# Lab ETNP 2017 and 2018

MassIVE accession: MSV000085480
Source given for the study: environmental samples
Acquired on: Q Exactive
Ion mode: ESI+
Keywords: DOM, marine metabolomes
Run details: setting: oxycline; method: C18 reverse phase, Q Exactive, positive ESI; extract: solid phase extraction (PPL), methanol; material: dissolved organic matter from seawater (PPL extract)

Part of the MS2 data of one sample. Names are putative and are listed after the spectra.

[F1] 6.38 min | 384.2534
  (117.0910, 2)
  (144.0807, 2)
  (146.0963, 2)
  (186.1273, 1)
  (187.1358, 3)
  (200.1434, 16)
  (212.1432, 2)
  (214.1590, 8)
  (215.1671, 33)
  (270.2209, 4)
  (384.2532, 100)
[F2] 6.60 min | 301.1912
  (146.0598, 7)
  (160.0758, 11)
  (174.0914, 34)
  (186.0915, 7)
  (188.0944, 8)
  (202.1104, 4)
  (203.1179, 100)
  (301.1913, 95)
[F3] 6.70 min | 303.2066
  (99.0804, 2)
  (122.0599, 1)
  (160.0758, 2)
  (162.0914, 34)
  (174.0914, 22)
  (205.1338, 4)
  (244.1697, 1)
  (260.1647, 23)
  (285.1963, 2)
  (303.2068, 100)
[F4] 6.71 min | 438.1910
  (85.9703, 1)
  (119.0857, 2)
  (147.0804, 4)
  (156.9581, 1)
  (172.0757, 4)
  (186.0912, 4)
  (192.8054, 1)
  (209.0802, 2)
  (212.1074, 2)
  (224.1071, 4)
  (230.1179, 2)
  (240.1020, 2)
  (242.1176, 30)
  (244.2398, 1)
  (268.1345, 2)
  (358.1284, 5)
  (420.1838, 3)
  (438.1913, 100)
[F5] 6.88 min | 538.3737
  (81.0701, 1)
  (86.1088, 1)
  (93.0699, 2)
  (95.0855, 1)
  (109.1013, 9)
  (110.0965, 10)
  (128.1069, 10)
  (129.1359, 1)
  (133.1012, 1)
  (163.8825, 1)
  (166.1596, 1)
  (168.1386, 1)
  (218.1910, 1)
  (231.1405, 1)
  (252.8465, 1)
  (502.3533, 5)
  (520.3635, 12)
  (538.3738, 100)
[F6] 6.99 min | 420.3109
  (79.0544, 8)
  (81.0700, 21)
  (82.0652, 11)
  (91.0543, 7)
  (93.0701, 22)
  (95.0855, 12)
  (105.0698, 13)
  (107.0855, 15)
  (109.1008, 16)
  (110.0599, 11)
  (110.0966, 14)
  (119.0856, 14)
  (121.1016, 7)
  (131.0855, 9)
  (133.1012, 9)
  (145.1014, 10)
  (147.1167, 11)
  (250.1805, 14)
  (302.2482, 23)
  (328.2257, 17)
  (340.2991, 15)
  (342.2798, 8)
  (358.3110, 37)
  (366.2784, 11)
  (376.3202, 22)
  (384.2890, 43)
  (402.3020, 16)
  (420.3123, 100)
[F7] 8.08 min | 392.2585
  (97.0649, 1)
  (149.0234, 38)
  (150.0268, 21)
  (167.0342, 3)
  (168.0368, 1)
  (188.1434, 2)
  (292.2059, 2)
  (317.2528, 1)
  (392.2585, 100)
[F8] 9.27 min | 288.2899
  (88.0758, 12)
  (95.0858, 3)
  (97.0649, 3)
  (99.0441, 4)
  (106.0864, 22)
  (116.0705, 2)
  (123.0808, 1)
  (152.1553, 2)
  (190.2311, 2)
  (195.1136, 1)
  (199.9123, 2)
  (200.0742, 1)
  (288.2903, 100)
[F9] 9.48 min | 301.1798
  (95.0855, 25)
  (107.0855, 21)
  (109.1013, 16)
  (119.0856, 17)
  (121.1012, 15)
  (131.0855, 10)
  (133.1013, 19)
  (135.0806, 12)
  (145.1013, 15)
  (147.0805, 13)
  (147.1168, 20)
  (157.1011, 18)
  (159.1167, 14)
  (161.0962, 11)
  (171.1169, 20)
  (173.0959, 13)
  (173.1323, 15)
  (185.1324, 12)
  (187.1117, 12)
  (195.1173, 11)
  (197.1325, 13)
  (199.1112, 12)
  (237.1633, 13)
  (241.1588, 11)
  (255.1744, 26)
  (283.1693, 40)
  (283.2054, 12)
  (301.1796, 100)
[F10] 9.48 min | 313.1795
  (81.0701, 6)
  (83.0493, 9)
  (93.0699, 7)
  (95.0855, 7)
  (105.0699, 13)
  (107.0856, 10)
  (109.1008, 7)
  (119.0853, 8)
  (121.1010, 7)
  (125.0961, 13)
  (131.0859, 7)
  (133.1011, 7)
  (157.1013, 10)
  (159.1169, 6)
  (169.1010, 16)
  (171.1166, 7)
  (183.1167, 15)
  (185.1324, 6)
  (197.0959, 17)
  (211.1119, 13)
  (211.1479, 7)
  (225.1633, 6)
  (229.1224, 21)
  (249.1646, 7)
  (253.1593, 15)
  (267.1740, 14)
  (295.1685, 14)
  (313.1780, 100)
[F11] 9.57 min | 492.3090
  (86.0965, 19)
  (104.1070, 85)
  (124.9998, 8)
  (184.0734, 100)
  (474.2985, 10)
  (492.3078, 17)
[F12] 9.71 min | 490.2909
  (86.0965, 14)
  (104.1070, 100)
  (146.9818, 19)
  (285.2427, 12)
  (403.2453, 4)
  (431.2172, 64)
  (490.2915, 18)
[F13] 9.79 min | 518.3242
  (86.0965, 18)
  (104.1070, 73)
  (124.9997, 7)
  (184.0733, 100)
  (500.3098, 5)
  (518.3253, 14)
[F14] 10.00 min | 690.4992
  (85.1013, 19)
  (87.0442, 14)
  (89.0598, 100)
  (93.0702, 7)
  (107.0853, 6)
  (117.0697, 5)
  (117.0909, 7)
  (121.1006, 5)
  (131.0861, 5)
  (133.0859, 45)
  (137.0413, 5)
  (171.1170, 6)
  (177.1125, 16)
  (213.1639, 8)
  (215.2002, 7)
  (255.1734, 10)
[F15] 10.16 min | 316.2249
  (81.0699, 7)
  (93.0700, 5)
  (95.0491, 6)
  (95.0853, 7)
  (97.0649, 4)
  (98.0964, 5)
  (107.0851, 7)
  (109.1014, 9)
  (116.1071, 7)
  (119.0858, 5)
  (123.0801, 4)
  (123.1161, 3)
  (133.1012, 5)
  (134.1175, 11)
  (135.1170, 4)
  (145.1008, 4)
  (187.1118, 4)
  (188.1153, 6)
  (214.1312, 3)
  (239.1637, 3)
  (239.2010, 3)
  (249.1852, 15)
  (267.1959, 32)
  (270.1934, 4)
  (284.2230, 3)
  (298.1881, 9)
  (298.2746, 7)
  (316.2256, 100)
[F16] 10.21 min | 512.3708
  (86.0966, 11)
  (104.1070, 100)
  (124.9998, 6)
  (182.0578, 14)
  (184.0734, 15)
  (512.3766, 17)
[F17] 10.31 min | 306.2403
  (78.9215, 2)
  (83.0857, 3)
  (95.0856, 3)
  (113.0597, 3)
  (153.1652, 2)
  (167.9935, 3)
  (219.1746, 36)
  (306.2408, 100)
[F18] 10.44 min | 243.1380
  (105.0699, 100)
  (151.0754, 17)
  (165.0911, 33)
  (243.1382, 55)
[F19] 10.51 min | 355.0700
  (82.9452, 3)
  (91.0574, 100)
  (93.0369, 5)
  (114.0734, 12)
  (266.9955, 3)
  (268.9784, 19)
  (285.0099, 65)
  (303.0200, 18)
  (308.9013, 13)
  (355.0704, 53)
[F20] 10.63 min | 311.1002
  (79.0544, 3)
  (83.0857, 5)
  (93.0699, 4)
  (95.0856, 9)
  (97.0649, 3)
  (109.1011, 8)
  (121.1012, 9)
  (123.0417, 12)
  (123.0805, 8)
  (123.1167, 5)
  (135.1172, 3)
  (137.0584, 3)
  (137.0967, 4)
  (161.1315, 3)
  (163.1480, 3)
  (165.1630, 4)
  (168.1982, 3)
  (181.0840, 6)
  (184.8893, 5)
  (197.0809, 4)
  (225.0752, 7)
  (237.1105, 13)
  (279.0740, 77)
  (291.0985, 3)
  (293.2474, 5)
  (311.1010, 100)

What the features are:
F1 (384.2534): Composition C24H34NO3+; not identified further.
Peak assignments: m/z 384.2532 precursor | m/z 270.2209 C19H28N+ (C5H6O3 lost) | m/z 215.1671 C15H21N+• | m/z 214.1590 C15H20N+ (C9H14O3 lost) | m/z 212.1432 C15H18N+ (C9H16O3 lost) | m/z 200.1434 C14H18N+ (C10H16O3 lost) | m/z 146.0963 C10H12N+ | m/z 144.0807 C10H10N+ | m/z 117.0910 C6H13O2+
F2 (301.1912): Composition C18H25N2O2+; not identified further. Estimated probability 0.99.
Peak assignments: m/z 301.1913 precursor | m/z 203.1179 C12H15N2O+ (C6H10O lost) | m/z 186.0915 C12H12NO+ (C6H13NO lost) | m/z 174.0914 C11H12NO+ (C7H13NO lost) | m/z 160.0758 C10H10NO+ (C8H15NO lost) | m/z 146.0598 C9H8NO+ (C9H17NO lost)
F3 (303.2066): Ion C18H27N2O2+, likely [M+H]+ of C18H26N2O2; structure open. Class: Indoles and derivatives. Estimated probability 0.96.
Peak assignments: m/z 303.2068 precursor | m/z 285.1963 C18H25N2O+ (H2O lost) | m/z 260.1647 C16H22NO2+ (C2H5N lost) | m/z 244.1697 C16H22NO+ (C2H5NO lost) | m/z 205.1338 C12H17N2O+ (C6H10O lost) | m/z 174.0914 C11H12NO+ (C7H15NO lost) | m/z 162.0914 C10H12NO+ (C8H15NO lost) | m/z 160.0758 C10H10NO+ (C8H17NO lost) | m/z 122.0599 C7H8NO+ (C11H19NO lost) | m/z 99.0804 C6H11O+
F4 (438.1910): Tentative composition C25H28NO6+. Estimated probability 0.71.
Chance of each structure for C25H27NO6 [M+H]+: COC1=C(C)C(=O)OC1=C1OC23OC4CC(C2C1C)N1CCC3C41C=CC=CC=CC=O: 0.12 | other: 0.88
Peak assignments: m/z 438.1913 precursor | m/z 358.1284 C19H20NO6+ (C6H8 lost) | m/z 242.1176 C15H16NO2+ (C10H12O4 lost) | m/z 240.1020 C15H14NO2+ (C10H14O4 lost) | m/z 230.1179 C14H16NO2+ | m/z 224.1071 C15H14NO+ | m/z 212.1074 C14H14NO+ | m/z 209.0802 C11H13O4+ | m/z 186.0912 C12H12NO+ | m/z 172.0757 C11H10NO+ | m/z 147.0804 C10H11O+ | m/z 119.0857 C9H11+
F5 (538.3737): Ion C30H52NO7+, likely [M+H]+ of C30H51NO7; structure open. Estimated probability 0.71.
Peak assignments: m/z 538.3738 precursor | m/z 520.3635 C30H50NO6+ (H2O lost) | m/z 502.3533 C30H48NO5+ (2 H2O lost) | m/z 218.1910 C15H24N+ | m/z 168.1386 C10H18NO+ | m/z 166.1596 C11H20N+ | m/z 133.1012 C10H13+ | m/z 128.1069 C7H14NO+ | m/z 110.0965 C7H12N+ | m/z 109.1013 C8H13+ | m/z 95.0855 C7H11+ | m/z 93.0699 C7H9+ | m/z 81.0701 C6H9+
F6 (420.3109): Composition C25H42NO4+; not identified further.
Peak assignments: m/z 420.3123 precursor | m/z 384.2890 C25H38NO2+ (2 H2O lost) | m/z 376.3202 C24H42NO2+ (CO2 lost) | m/z 366.2784 C25H36NO+ (3 H2O lost) | m/z 358.3110 C24H40NO+ (CH2O3 lost) | m/z 342.2798 C23H36NO+ (C2H6O3 lost) | m/z 340.2991 C24H38N+ (CH4O4 lost) | m/z 302.2482 C20H32NO+ (C5H10O3 lost) | m/z 250.1805 C15H24NO2+ (C10H18O2 lost) | m/z 147.1167 C11H15+ | m/z 145.1014 C11H13+ | m/z 133.1012 C10H13+ | m/z 131.0855 C10H11+ | m/z 121.1016 C9H13+ | m/z 119.0856 C9H11+ | m/z 110.0966 C7H12N+ | m/z 110.0599 C6H8NO+ | m/z 109.1008 C8H13+ | m/z 107.0855 C8H11+ | m/z 105.0698 C8H9+ | m/z 95.0855 C7H11+ | m/z 93.0701 C7H9+ | m/z 91.0543 C7H7+ | m/z 82.0652 C5H8N+ | m/z 81.0700 C6H9+ | m/z 79.0544 C6H7+
F7 (392.2585): Unknown.
F8 (288.2899): Composition C17H38NO2+; not identified further.
Peak assignments: m/z 288.2903 precursor | m/z 97.0649 C6H9O+ (C11H29NO lost) | m/z 95.0858 C7H11+ (C10H27NO2 lost)
F9 (301.1798): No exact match. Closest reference: 7-hydroxy-1,4a-dimethyl-9-oxo-7-propan-2-yl-2,3,4,4b,5,6,10,10a-octahydrophenanthrene-1-carboxylic acid, CC(C)C1(O)C=C2C(=O)CC3C(C)(C(=O)O)CCCC3(C)C2CC1 ([M+H-H2O]+ 317.2111), shifted by -16.0313 (-CH4). Ion formula C19H25O3+. The formula is firmer than the structure.
Peak assignments: m/z 301.1796 precursor | m/z 283.1693 C19H23O2+ (H2O lost) | m/z 255.1744 C18H23O+ (CH2O2 lost) | m/z 237.1633 C18H21+ (CH2O2 + H2O lost) | m/z 199.1112 C14H15O+ (C5H10O2 lost) | m/z 197.1325 C15H17+ (C4H8O3 lost) | m/z 195.1173 C15H15+ (C4H10O3 lost) | m/z 187.1117 C13H15O+ (C6H10O2 lost) | m/z 185.1324 C14H17+ (C5H8O3 lost) | m/z 173.1323 C13H17+ (C6H8O3 lost) | m/z 173.0959 C12H13O+ (C7H12O2 lost) | m/z 171.1169 C13H15+ (C6H10O3 lost) | m/z 161.0962 C11H13O+ (C8H12O2 lost) | m/z 159.1167 C12H15+ (C7H10O3 lost) | m/z 157.1011 C12H13+ (C7H12O3 lost) | m/z 147.1168 C11H15+ (C8H10O3 lost) | m/z 147.0805 C10H11O+ (C9H14O2 lost) | m/z 145.1013 C11H13+ (C8H12O3 lost) | m/z 133.1013 C10H13+ (C9H12O3 lost) | m/z 131.0855 C10H11+ (C9H14O3 lost) | m/z 121.1012 C9H13+ (C10H12O3 lost) | m/z 119.0856 C9H11+ (C10H14O3 lost) | m/z 109.1013 C8H13+ (C11H12O3 lost) | m/z 107.0855 C8H11+ (C11H14O3 lost) | m/z 95.0855 C7H11+
F10 (313.1795): No annotation.
F11 (492.3090): Fragments are those of a lysophosphatidylcholine. Mass fits LPC 16:2, C24H46NO7P, as [M+H]+.
Peak assignments: m/z 492.3078 precursor | m/z 474.2985 C24H45NO6P+ (H2O lost) | m/z 184.0734 C5H15NO4P+ | m/z 124.9998 C2H6O4P+ | m/z 104.1070 C5H14NO+ | m/z 86.0965 C5H12N+
F12 (490.2909): [M+Na]+ of LPC 14:0, C22H46NO7P; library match, given at the level the spectrum supports. Branching and the place of the chain on the backbone are not determined. Belongs to lysophosphatidylcholine.
Peak assignments: m/z 490.2915 precursor | m/z 431.2172 C19H37NaO7P+ (C3H9N lost) | m/z 285.2427 C17H33O3+ | m/z 146.9818 C2H5NaO4P+ | m/z 104.1070 C5H14NO+ | m/z 86.0965 C5H12N+
F13 (518.3242): LPC 18:3, C26H48NO7P, [M+H]+; lysophosphatidylcholine by its class-specific fragments.
Peak assignments: m/z 518.3253 precursor | m/z 184.0733 C5H15NO4P+ | m/z 124.9997 C2H6O4P+ | m/z 104.1070 C5H14NO+ | m/z 86.0965 C5H12N+
F14 (690.4992): Ion C33H72NO13+, likely [M+NH4]+ of C33H68O13; structure open.
Chance of each structure for C33H68O13 [M+NH4]+: CCCCCCCCCOCCOCCOCCOCCOCCOCCOCCOCCOCCOCCOCCOCCO: 0.49 | other: 0.51
Peak assignments: m/z 255.1734 C18H23O+ | m/z 215.2002 C13H27O2+ | m/z 213.1639 C16H21+ | m/z 177.1125 C8H17O4+ | m/z 171.1170 C13H15+ | m/z 133.0859 C6H13O3+ | m/z 131.0861 C10H11+ | m/z 121.1006 C9H13+ | m/z 117.0909 C6H13O2+ | m/z 117.0697 C9H9+ | m/z 107.0853 C8H11+ | m/z 93.0702 C7H9+ | m/z 89.0598 C4H9O2+ | m/z 87.0442 C4H7O2+ | m/z 85.1013 C6H13+
F15 (316.2249): Composition C18H31NNaO2+; not identified further. This ion alone may not settle the call. Estimated probability 0.94.
Peak assignments: m/z 316.2256 precursor | m/z 249.1852 C16H25O2+ (C2H6NNa lost) | m/z 239.2010 C15H27O2+ (C3H4NNa lost) | m/z 145.1008 C11H13+ (C7H18NNaO2 lost) | m/z 135.1170 C10H15+ (C8H16NNaO2 lost) | m/z 134.1175 C6H16NO2+ (C12H15Na lost) | m/z 133.1012 C10H13+ (C8H18NNaO2 lost) | m/z 123.1161 C9H15+ (C9H16NNaO2 lost) | m/z 123.0801 C8H11O+ (C10H20NNaO lost) | m/z 119.0858 C9H11+ (C9H20NNaO2 lost) | m/z 116.1071 C6H14NO+ | m/z 109.1014 C8H13+ | m/z 107.0851 C8H11+ | m/z 98.0964 C6H12N+ | m/z 97.0649 C6H9O+ | m/z 95.0853 C7H11+ | m/z 95.0491 C6H7O+ | m/z 93.0700 C7H9+ | m/z 81.0699 C6H9+
F16 (512.3708): Composition C25H55NO7P+; not identified further. Class: Glycerophospholipids.
Peak assignments: m/z 512.3766 precursor | m/z 184.0734 C5H15NO4P+ | m/z 182.0578 C5H13NO4P+ | m/z 124.9998 C2H6O4P+ | m/z 104.1070 C5H14NO+ | m/z 86.0966 C5H12N+
F17 (306.2403): Composition C17H33NNaO2+; not identified further. This ion alone may not settle the call. Estimated probability 0.97.
Peak assignments: m/z 306.2408 precursor | m/z 219.1746 C15H23O+ (C2H10NNaO lost) | m/z 113.0597 C6H9O2+ (C11H24NNa lost) | m/z 95.0856 C7H11+ | m/z 83.0857 C6H11+
F18 (243.1380): Composition C16H19O2+; not identified further. Class: Stilbenes. May be an in-source fragment. Estimated probability 1.00.
Peak assignments: m/z 243.1382 precursor | m/z 165.0911 C10H13O2+ (C6H6 lost) | m/z 151.0754 C9H11O2+ (C7H8 lost) | m/z 105.0699 C8H9+ (C8H10O2 lost)
F19 (355.0700): No annotation.
F20 (311.1002): Ion C15H14F3N2O2+, likely [M+H]+ of C15H13F3N2O2; structure open. Estimated probability 0.94.
Chance of each structure for C15H13F3N2O2 [M+H]+: COC(=O)c1cccnc1Nc1cccc(C(F)(F)F)c1C: 0.34 | other: 0.66
Peak assignments: m/z 311.1010 precursor | m/z 279.0740 C14H10F3N2O+ (CH4O lost) | m/z 123.0805 C8H11O+ (C7H3F3N2O lost) | m/z 123.0417 C5H6F3+ (C10H8N2O2 lost) | m/z 121.1012 C9H13+ (C6HF3N2O2 lost) | m/z 109.1011 C8H13+ | m/z 97.0649 C6H9O+ | m/z 95.0856 C7H11+ | m/z 93.0699 C7H9+ | m/z 83.0857 C6H11+
